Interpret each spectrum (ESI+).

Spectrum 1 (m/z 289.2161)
289.2158	999 (precursor)
105.0702	748 (C8H9+)
133.1012	598 (C10H13+)
147.1167	567 (C11H15+)
145.1011	521 (C11H13+)
119.0857	511 (C9H11+)
91.0547	440 (C7H7+)
81.0704	439 (C6H9+)
257.1897	414 (C18H25O+ (loss of CH4O))
93.0703	303 (C7H9+)
95.0859	303 (C7H11+)
107.0858	289 (C8H11+)
131.0855	252 (C10H11+)
159.1167	228 (C12H15+)
239.1792	201 (C18H23+ (loss of CH6O2))
79.0548	193 (C6H7+)
109.1014	170 (C8H13+)
243.1126	162
173.1324	157 (C13H17+)
171.1167	147 (C13H15+)
161.1323	144 (C12H17+)
121.1013	144 (C9H13+)
Call: Composition C19H29O2+; not identified further. Elutes at 694 s.

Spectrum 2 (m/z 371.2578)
371.2579	999 (precursor)
159.0804	610 (C11H11O+)
145.0648	440 (C10H9O+)
95.0496	366 (C6H7O+)
215.1430	318 (C15H19O+)
171.0804	243 (C12H11O+)
301.1797	206 (C19H25O3+ (loss of C5H10))
81.0341	187 (C5H5O+)
157.0648	183 (C11H9O+)
185.0960	176 (C13H13O+)
131.0856	150 (C10H11+)
339.2318	148 (C23H31O2+ (loss of CH4O))
129.0700	139 (C10H9+)
91.0547	125 (C7H7+)
143.0856	123 (C11H11+)
173.0960	118 (C12H13O+)
172.0881	109 (C12H12O+•)
117.0701	107 (C9H9+)
107.0495	101 (C7H7O+)
105.0703	95 (C8H9+)
81.0705	93 (C6H9+)
229.1586	93 (C16H21O+)
Call: Composition C24H35O3+; not identified further. Elutes at 715 s.

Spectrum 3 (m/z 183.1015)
165.0910	999 (C10H13O2+ (loss of H2O))
183.1018	366 (precursor)
81.0341	111 (C5H5O+)
109.0287	65 (C6H5O2+ (loss of C4H10O))
95.0496	54 (C6H7O+ (loss of C4H8O2))
81.0704	44 (C6H9+)
95.0860	44 (C7H11+ (loss of C3H4O3))
109.1015	43 (C8H13+ (loss of C2H2O3))
123.0443	33
123.0806	31
Call: Likely formula C10H14O3 ([M+H]+, ion C10H15O3+). Elutes at 700 s.

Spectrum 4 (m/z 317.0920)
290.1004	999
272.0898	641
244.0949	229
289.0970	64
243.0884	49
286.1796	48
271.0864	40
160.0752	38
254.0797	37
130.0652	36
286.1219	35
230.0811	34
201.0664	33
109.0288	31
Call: No confident match or formula. Elutes at 699 s.

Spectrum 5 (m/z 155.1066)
97.1016	999 (C7H13+ (loss of C2H2O2))
79.0549	764 (C6H7+ (loss of C3H8O2))
129.0700	755
142.0778	575
83.0861	548 (C6H11+ (loss of C3H4O2))
125.0963	419 (C8H13O+ (loss of CH2O))
97.0653	377 (C6H9O+ (loss of C3H6O))
95.0496	372 (C6H7O+ (loss of C3H8O))
83.0497	257 (C5H7O+ (loss of C4H8O))
81.0705	205 (C6H9+ (loss of C3H6O2))
128.0623	171
107.0495	147 (C7H7O+ (loss of C2H8O))
107.0859	119 (C8H11+ (loss of CH4O2))
115.9644	111
133.9746	80
74.9382	79
125.0598	73 (C7H9O2+ (loss of C2H6))
91.0546	70 (C7H7+ (loss of C2H8O2))
81.0341	64 (C5H5O+ (loss of C4H10O))
115.0544	62
141.0699	61
95.0858	57 (C7H11+ (loss of C2H4O2))
Call: Composition C9H15O2+; not identified further. Elutes at 720 s.

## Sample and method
Mass spectrometer: Q Exactive
Sample: run type: medium control; extract: methanol
Study: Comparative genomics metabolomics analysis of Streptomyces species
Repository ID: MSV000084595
